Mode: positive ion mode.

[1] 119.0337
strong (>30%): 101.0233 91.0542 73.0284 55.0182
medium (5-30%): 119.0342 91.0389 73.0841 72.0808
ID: C4H7O4+; most likely C4H6O4 as [M+H]+. No structure assigned. (p = 0.94). RT = 4.1 min.
Ranked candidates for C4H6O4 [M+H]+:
  Succinic acid, O=C(O)CCC(=O)O 0.34
  other 0.66
Peaks:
  55.0182 = C3H3O+
  73.0284 = C3H5O2+
  91.0389 = C3H7O3+
  101.0233 = C4H5O3+
  119.0342 = C4H7O4+ (precursor)

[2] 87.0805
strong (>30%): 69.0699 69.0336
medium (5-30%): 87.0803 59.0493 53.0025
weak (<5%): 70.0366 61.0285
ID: C5H11O+; most likely C5H10O as [M+H]+. No structure assigned. Class: Organooxygen compounds. (p = 0.94). RT = 4.1 min.
Ranked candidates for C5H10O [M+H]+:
  2-methyl-3-buten-2-ol, C=CC(C)(C)O 0.27
  Cyclopentanol, OC1CCCC1 0.08
  2-Pentanone, CCCC(C)=O 0.03
  Isovaleraldehyde, CC(C)CC=O 0.03
  2-methylbutanal, CCC(C)C=O 0.03
  other 0.56
Peaks:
  59.0493 = C3H7O+
  69.0699 = C5H9+
  87.0803 = C5H11O+ (precursor)

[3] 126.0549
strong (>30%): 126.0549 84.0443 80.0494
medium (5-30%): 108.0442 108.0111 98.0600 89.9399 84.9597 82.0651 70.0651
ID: C6H8NO2+; most likely C6H7NO2 as [M+H]+. No structure assigned. (p = 0.89). RT = 4.1 min.
Ranked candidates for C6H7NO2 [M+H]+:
  4-Aminocatechol, Nc1ccc(O)c(O)c1 0.06
  3-aminobenzene-1,2-diol, Nc1cccc(O)c1O 0.03
  4-aminobenzene-1,3-diol, Nc1ccc(O)cc1O 0.03
  other 0.88
Peaks:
  70.0651 = C4H8N+
  80.0494 = C5H6N+
  82.0651 = C5H8N+
  84.0443 = C4H6NO+
  98.0600 = C5H8NO+
  108.0442 = C6H6NO+
  126.0549 = C6H8NO2+ (precursor)

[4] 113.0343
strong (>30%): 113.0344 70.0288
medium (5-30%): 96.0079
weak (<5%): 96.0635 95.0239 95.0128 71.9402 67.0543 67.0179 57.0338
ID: Putatively Uracil (C4H4N2O2, [M+H]+): [nH]1c(=O)cc[nH]c1=O. Compound class: Diazines. RT = 4.2 min.
Peaks:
  70.0288 = C3H4NO+
  95.0239 = C4H3N2O+
  96.0079 = C4H2NO2+
  113.0344 = C4H5N2O2+ (precursor)

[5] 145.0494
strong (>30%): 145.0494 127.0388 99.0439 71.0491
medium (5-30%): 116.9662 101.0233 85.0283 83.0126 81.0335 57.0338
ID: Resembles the [M+H-H2O]+ spectrum of Monomethyl glutaric acid (COC(=O)CCCC(=O)O, m/z 129.0546); the precursor differs by +O. That gives C6H9O4+. The link is tentative. RT = 4.2 min.
Peaks:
  57.0338 = C3H5O+
  71.0491 = C4H7O+
  81.0335 = C5H5O+
  85.0283 = C4H5O2+
  99.0439 = C5H7O2+
  101.0233 = C4H5O3+
  127.0388 = C6H7O3+
  145.0494 = C6H9O4+ (precursor)

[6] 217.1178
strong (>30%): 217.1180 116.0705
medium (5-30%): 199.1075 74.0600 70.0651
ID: Level 3: C9H16N2O4 | [M+H]+ | H-thr-pro-oh or isomer | CC(O)C(N)C(=O)N1CCCC1C(=O)O. Class: Organic acids and derivatives / Carboxylic acids and derivatives. RT = 4.2 min.
Peaks:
  70.0651 = C4H8N+
  74.0600 = C3H8NO+
  116.0705 = C5H10NO2+
  199.1075 = C9H15N2O3+
  217.1180 = C9H17N2O4+ (precursor)

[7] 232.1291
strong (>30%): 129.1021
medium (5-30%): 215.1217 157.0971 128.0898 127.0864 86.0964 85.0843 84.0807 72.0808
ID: C9H18N3O4+; most likely C9H17N3O4 as [M+H]+. No structure assigned. Class: Carboxylic acids and derivatives. (p = 0.99). RT = 4.3 min.
Peaks:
  72.0808 = C4H10N+
  84.0807 = C5H10N+
  86.0964 = C5H12N+
  127.0864 = C6H11N2O+
  129.1021 = C6H13N2O+
  157.0971 = C7H13N2O2+

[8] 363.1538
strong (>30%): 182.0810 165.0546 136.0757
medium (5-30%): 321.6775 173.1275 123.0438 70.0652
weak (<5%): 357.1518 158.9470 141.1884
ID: Composition C18H23N2O6+; not identified further. Class: Carboxylic acids and derivatives. (p = 1.00). RT = 4.3 min.
Peaks:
  70.0652 = C4H8N+
  123.0438 = C7H7O2+
  136.0757 = C8H10NO+
  165.0546 = C9H9O3+
  173.1275 = C8H17N2O2+
  182.0810 = C9H12NO3+

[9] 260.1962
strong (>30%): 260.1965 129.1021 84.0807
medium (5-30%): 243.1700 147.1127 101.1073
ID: Level 2: H-Lys-Leu-OH | C12H25N3O3 | [M+H]+ | CC(C)CC(NC(=O)C(N)CCCCN)C(=O)O The spectrum does not separate it from Lysyl-Isoleucine (CCC(C)C(NC(=O)C(N)CCCCN)C(=O)O). Class: Organic acids and derivatives > Carboxylic acids and derivatives. RT = 4.3 min.
Peaks:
  84.0807 = C5H10N+
  101.1073 = C5H13N2+
  129.1021 = C6H13N2O+
  147.1127 = C6H15N2O2+
  243.1700 = C12H23N2O3+
  260.1965 = C12H26N3O3+ (precursor)

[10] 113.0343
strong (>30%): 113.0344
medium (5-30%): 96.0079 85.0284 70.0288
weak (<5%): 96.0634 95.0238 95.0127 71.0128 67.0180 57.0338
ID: C4H5N2O2+; most likely C4H4N2O2 as [M+H]+. No structure assigned. (p = 0.99). RT = 4.3 min.
Ranked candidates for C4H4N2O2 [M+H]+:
  Uracil, O=c1cc[nH]c(=O)[nH]1 0.30
  N=c1cc[nH]c(=O)o1 (in silico) 0.04
  other 0.66
Peaks:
  57.0338 = C3H5O+
  70.0288 = C3H4NO+
  71.0128 = C3H3O2+
  95.0238 = C4H3N2O+
  96.0079 = C4H2NO2+
  113.0344 = C4H5N2O2+ (precursor)

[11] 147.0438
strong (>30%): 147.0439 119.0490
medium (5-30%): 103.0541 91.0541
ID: Composition C9H7O2+; not identified further. (p = 1.00). RT = 4.3 min.
Peaks:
  91.0541 = C7H7+
  103.0541 = C8H7+
  119.0490 = C8H7O+
  147.0439 = C9H7O2+ (precursor)

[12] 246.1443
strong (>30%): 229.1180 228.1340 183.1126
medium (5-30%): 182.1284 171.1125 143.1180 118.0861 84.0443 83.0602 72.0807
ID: C10H20N3O4+; most likely C10H19N3O4 as [M+H]+. No structure assigned. Class: Carboxylic acids and derivatives. (p = 0.97). RT = 4.3 min.
Ranked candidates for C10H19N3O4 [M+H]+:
  Glutaminyl-Valine, CC(C)C(NC(=O)C(N)CCC(N)=O)C(=O)O 0.45
  other 0.55
Peaks:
  72.0807 = C4H10N+
  83.0602 = C4H7N2+
  84.0443 = C4H6NO+
  118.0861 = C5H12NO2+
  143.1180 = C7H15N2O+
  171.1125 = C8H15N2O2+
  182.1284 = C9H16N3O+
  183.1126 = C9H15N2O2+
  228.1340 = C10H18N3O3+
  229.1180 = C10H17N2O4+

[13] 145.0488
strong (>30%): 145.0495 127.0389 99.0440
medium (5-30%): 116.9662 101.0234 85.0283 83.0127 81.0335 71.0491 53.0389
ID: Composition C6H9O4+; not identified further. (p = 1.00). RT = 4.3 min.
Peaks:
  53.0389 = C4H5+
  71.0491 = C4H7O+
  81.0335 = C5H5O+
  83.0127 = C4H3O2+
  85.0283 = C4H5O2+
  99.0440 = C5H7O2+
  101.0234 = C4H5O3+
  127.0389 = C6H7O3+
  145.0495 = C6H9O4+ (precursor)

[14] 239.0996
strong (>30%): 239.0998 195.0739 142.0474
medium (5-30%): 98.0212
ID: C9H16N2NaO4+; most likely C9H16N2O4 as [M+Na]+. No structure assigned. Class: Carboxylic acids and derivatives. (p = 0.99). RT = 4.3 min.
Ranked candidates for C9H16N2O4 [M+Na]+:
  H-thr-pro-oh, CC(O)C(N)C(=O)N1CCCC1C(=O)O 0.45
  prolylthreonine, CC(O)C(NC(=O)C1CCCN1)C(=O)O 0.07
  other 0.48
Peaks:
  98.0212 = C2H5NNaO2+
  142.0474 = C4H9NNaO3+
  195.0739 = C7H12N2NaO3+
  239.0998 = C9H16N2NaO4+ (precursor)

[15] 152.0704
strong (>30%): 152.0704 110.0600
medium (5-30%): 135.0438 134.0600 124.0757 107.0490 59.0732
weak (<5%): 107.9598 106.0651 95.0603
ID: Composition C8H10NO2+; not identified further. (p = 1.00). RT = 4.3 min.
Peaks:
  106.0651 = C7H8N+
  107.0490 = C7H7O+
  110.0600 = C6H8NO+
  124.0757 = C7H10NO+
  134.0600 = C8H8NO+
  135.0438 = C8H7O2+
  152.0704 = C8H10NO2+ (precursor)

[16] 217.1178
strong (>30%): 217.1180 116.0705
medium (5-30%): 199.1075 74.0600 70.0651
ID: H-thr-pro-oh, C9H16N2O4, [M+H]+, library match (level 2). SMILES NC(C(=O)N1CCCC1C(=O)O)C(C)O. Belongs to Organic acids and derivatives / Carboxylic acids and derivatives. RT = 4.3 min.
Peaks:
  70.0651 = C4H8N+ pyrrolinium (proline/pyrrolidine immonium)
  74.0600 = C3H8NO+
  116.0705 = C5H10NO2+ from *N1CCCC1C(=O)O
  199.1075 = C9H15N2O3+
  217.1180 = C9H17N2O4+ (precursor)

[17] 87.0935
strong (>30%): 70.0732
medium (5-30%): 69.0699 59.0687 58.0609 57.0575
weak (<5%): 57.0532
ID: Unassigned. RT = 4.4 min

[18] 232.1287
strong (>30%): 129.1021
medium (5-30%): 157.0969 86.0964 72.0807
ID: C9H18N3O4+; most likely C9H17N3O4 as [M+H]+. No structure assigned. Class: Carboxylic acids and derivatives. (p = 0.98). RT = 4.4 min.
Peaks:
  72.0807 = C4H10N+
  86.0964 = C5H12N+
  129.1021 = C6H13N2O+
  157.0969 = C7H13N2O2+

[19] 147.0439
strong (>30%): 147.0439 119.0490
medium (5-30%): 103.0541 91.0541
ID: Composition C9H7O2+; not identified further. (p = 1.00). RT = 4.4 min.
Peaks:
  91.0541 = C7H7+
  103.0541 = C8H7+
  119.0490 = C8H7O+
  147.0439 = C9H7O2+ (precursor)

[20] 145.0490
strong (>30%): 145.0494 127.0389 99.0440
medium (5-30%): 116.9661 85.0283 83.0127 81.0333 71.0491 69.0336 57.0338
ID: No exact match. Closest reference: Monomethyl glutaric acid, COC(=O)CCCC(=O)O ([M+H-H2O]+ 129.0546), shifted by +15.9949 (+O). That gives C6H9O4+. Suggests an extra oxygen (hydroxylated or oxidized form). Treat the relationship as a lead only. RT = 4.4 min.
Peaks:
  57.0338 = C3H5O+
  69.0336 = C4H5O+
  71.0491 = C4H7O+
  81.0333 = C5H5O+
  85.0283 = C4H5O2+
  99.0440 = C5H7O2+
  127.0389 = C6H7O3+
  145.0494 = C6H9O4+ (precursor)

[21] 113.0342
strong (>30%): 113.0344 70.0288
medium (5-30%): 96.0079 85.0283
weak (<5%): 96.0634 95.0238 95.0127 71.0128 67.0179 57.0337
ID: C4H5N2O2+; most likely C4H4N2O2 as [M+H]+. No structure assigned. (p = 0.99). RT = 4.4 min.
Ranked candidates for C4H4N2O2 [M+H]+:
  Uracil, O=c1cc[nH]c(=O)[nH]1 0.30
  N=c1cc[nH]c(=O)o1 (in silico) 0.04
  other 0.66
Peaks:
  57.0337 = C3H5O+
  70.0288 = C3H4NO+
  71.0128 = C3H3O2+
  95.0238 = C4H3N2O+
  96.0079 = C4H2NO2+
  113.0344 = C4H5N2O2+ (precursor)

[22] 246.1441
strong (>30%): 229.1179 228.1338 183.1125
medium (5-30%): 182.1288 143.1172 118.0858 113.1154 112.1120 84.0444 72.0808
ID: C10H20N3O4+; most likely C10H19N3O4 as [M+H]+. No structure assigned. Class: Carboxylic acids and derivatives. (p = 0.96). RT = 4.4 min.
Ranked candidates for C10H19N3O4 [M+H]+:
  Glutaminyl-Valine, CC(C)C(NC(=O)C(N)CCC(N)=O)C(=O)O 0.45
  other 0.55
Peaks:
  72.0808 = C4H10N+
  84.0444 = C4H6NO+
  112.1120 = C7H14N+
  118.0858 = C5H12NO2+
  143.1172 = C7H15N2O+
  182.1288 = C9H16N3O+
  183.1125 = C9H15N2O2+
  228.1338 = C10H18N3O3+
  229.1179 = C10H17N2O4+

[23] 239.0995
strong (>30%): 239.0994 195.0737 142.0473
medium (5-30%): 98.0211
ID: C9H16N2NaO4+; most likely C9H16N2O4 as [M+Na]+. No structure assigned. Class: Carboxylic acids and derivatives. (p = 0.99). RT = 4.5 min.
Ranked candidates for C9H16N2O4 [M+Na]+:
  H-thr-pro-oh, CC(O)C(N)C(=O)N1CCCC1C(=O)O 0.45
  prolylthreonine, CC(O)C(NC(=O)C1CCCN1)C(=O)O 0.07
  other 0.48
Peaks:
  98.0211 = C2H5NNaO2+
  142.0473 = C4H9NNaO3+
  195.0737 = C7H12N2NaO3+
  239.0994 = C9H16N2NaO4+ (precursor)

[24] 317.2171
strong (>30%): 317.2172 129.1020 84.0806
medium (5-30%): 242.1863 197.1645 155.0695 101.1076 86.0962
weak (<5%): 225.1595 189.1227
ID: C14H29N4O4+; most likely C14H28N4O4 as [M+H]+. No structure assigned. (p = 0.95). RT = 4.5 min.
Peaks:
  84.0806 = C5H10N+
  86.0962 = C5H12N+
  101.1076 = C5H13N2+
  129.1020 = C6H13N2O+
  155.0695 = C8H11O3+
  189.1227 = C8H17N2O3+
  197.1645 = C11H21N2O+
  225.1595 = C12H21N2O2+
  242.1863 = C12H24N3O2+
  317.2172 = C14H29N4O4+ (precursor)

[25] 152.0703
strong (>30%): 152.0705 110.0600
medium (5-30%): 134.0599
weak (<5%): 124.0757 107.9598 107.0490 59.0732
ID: Composition C8H10NO2+; not identified further. (p = 1.00). RT = 4.5 min.
Peaks:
  107.0490 = C7H7O+
  110.0600 = C6H8NO+
  124.0757 = C7H10NO+
  134.0599 = C8H8NO+
  152.0705 = C8H10NO2+ (precursor)

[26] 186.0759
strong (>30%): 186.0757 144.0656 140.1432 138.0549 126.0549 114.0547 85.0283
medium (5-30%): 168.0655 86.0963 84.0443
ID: Composition C8H12NO4+; not identified further. (p = 1.00). RT = 4.5 min.
Peaks:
  84.0443 = C4H6NO+
  85.0283 = C4H5O2+
  86.0963 = C5H12N+
  114.0547 = C5H8NO2+
  126.0549 = C6H8NO2+
  138.0549 = C7H8NO2+
  144.0656 = C6H10NO3+
  168.0655 = C8H10NO3+
  186.0757 = C8H12NO4+ (precursor)

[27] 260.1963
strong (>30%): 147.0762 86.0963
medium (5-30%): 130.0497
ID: C12H26N3O3+; most likely C12H25N3O3 as [M+H]+. No structure assigned. Class: Carboxylic acids and derivatives. (p = 0.97). RT = 4.5 min.
Peaks:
  86.0963 = C5H12N+
  130.0497 = C5H8NO3+
  147.0762 = C5H11N2O3+

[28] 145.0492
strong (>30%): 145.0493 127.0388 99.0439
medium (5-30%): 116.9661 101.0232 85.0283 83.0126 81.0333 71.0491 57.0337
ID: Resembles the [M+H-H2O]+ spectrum of Monomethyl glutaric acid (COC(=O)CCCC(=O)O, m/z 129.0546); the precursor differs by +O. That gives C6H9O4+. The link is tentative. RT = 4.6 min.
Peaks:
  57.0337 = C3H5O+
  71.0491 = C4H7O+
  81.0333 = C5H5O+
  85.0283 = C4H5O2+
  99.0439 = C5H7O2+
  101.0232 = C4H5O3+
  127.0388 = C6H7O3+
  145.0493 = C6H9O4+ (precursor)

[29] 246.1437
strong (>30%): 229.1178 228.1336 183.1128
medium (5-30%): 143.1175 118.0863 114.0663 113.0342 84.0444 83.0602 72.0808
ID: C10H20N3O4+; most likely C10H19N3O4 as [M+H]+. No structure assigned. Class: Carboxylic acids and derivatives. (p = 0.95). RT = 4.6 min.
Ranked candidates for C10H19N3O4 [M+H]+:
  Glutaminyl-Valine, CC(C)C(NC(=O)C(N)CCC(N)=O)C(=O)O 0.45
  other 0.55
Peaks:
  72.0808 = C4H10N+
  83.0602 = C4H7N2+
  84.0444 = C4H6NO+
  113.0342 = C4H5N2O2+
  114.0663 = C4H8N3O+
  118.0863 = C5H12NO2+
  143.1175 = C7H15N2O+
  183.1128 = C9H15N2O2+
  228.1336 = C10H18N3O3+
  229.1178 = C10H17N2O4+

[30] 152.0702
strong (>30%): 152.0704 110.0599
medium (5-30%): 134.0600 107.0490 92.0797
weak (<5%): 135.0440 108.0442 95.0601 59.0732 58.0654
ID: Composition C8H10NO2+; not identified further. (p = 1.00). RT = 4.6 min.
Peaks:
  107.0490 = C7H7O+
  108.0442 = C6H6NO+
  110.0599 = C6H8NO+
  134.0600 = C8H8NO+
  135.0440 = C8H7O2+
  152.0704 = C8H10NO2+ (precursor)

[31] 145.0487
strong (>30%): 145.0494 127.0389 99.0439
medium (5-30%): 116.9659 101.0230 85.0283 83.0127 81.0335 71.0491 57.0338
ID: Composition C6H9O4+; not identified further. (p = 1.00). RT = 4.7 min.
Peaks:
  57.0338 = C3H5O+
  71.0491 = C4H7O+
  81.0335 = C5H5O+
  83.0127 = C4H3O2+
  85.0283 = C4H5O2+
  99.0439 = C5H7O2+
  101.0230 = C4H5O3+
  127.0389 = C6H7O3+
  145.0494 = C6H9O4+ (precursor)

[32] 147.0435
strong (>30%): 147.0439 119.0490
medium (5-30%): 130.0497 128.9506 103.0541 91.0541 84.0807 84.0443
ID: Composition C9H7O2+; not identified further. (p = 1.00). RT = 4.7 min.
Peaks:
  91.0541 = C7H7+
  103.0541 = C8H7+
  119.0490 = C8H7O+
  147.0439 = C9H7O2+ (precursor)

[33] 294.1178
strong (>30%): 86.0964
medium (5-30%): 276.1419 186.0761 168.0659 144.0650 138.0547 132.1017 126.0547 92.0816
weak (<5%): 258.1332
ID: C11H20NO8+; most likely C11H19NO8 as [M+H]+. No structure assigned. Class: Organooxygen compounds. (p = 0.87). RT = 4.7 min.
Ranked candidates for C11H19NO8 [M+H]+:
  N-Acetylmuramic Acid, CC(=O)NC1C(O)OC(CO)C(O)C1OC(C)C(=O)O 0.45
  2-Acetamido-4-O-(1-carboxyethyl)-2-deoxyglucose, CC(=O)NC1C(O)OC(CO)C(OC(C)C(=O)O)C1O 0.04
  other 0.51
Peaks:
  86.0964 = C5H12N+
  126.0547 = C6H8NO2+
  132.1017 = C6H14NO2+
  138.0547 = C7H8NO2+
  144.0650 = C6H10NO3+
  168.0659 = C8H10NO3+
  186.0761 = C8H12NO4+

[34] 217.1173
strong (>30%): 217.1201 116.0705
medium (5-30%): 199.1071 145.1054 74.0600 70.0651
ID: Tentative: H-thr-pro-oh (C9H16N2O4, [M+H]+), CC(O)C(N)C(=O)N1CCCC1C(=O)O, or a close isomer. Class: Carboxylic acids and derivatives. RT = 4.7 min.
Peaks:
  70.0651 = C4H8N+
  74.0600 = C3H8NO+
  116.0705 = C5H10NO2+
  199.1071 = C9H15N2O3+
  217.1201 = C9H17N2O4+ (precursor)

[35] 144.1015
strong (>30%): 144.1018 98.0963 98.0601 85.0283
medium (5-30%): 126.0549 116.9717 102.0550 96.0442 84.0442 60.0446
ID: Composition C7H14NO2+; not identified further. (p = 1.00). RT = 4.7 min.
Peaks:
  60.0446 = C2H6NO+
  84.0442 = C4H6NO+
  85.0283 = C4H5O2+
  96.0442 = C5H6NO+
  98.0601 = C5H8NO+
  98.0963 = C6H12N+
  102.0550 = C4H8NO2+
  144.1018 = C7H14NO2+ (precursor)

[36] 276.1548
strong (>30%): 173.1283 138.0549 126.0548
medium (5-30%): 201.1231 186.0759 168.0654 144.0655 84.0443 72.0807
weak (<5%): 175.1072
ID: C11H22N3O5+; most likely C11H21N3O5 as [M+H]+. No structure assigned. (p = 0.97). RT = 4.8 min.
Peaks:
  72.0807 = C4H10N+
  84.0443 = C4H6NO+
  126.0548 = C6H8NO2+
  138.0549 = C7H8NO2+
  144.0655 = C6H10NO3+
  168.0654 = C8H10NO3+
  173.1283 = C8H17N2O2+
  175.1072 = C7H15N2O3+
  186.0759 = C8H12NO4+
  201.1231 = C9H17N2O3+

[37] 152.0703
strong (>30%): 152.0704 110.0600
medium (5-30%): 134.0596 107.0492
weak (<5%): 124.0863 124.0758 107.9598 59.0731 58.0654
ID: Composition C8H10NO2+; not identified further. (p = 1.00). RT = 4.8 min.
Peaks:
  107.0492 = C7H7O+
  110.0600 = C6H8NO+
  124.0758 = C7H10NO+
  134.0596 = C8H8NO+
  152.0704 = C8H10NO2+ (precursor)

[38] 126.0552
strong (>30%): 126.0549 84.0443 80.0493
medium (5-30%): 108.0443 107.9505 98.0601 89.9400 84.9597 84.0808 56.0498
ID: Composition C6H8NO2+; not identified further. (p = 0.95). RT = 4.8 min.
Peaks:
  56.0498 = C3H6N+
  80.0493 = C5H6N+
  84.0443 = C4H6NO+
  98.0601 = C5H8NO+
  108.0443 = C6H6NO+
  126.0549 = C6H8NO2+ (precursor)

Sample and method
Source: Homo sapiens
Sample metadata: method: LC-MS/MS positive, data-dependent MS2 setting IE2; material: vaginal fluid
Project: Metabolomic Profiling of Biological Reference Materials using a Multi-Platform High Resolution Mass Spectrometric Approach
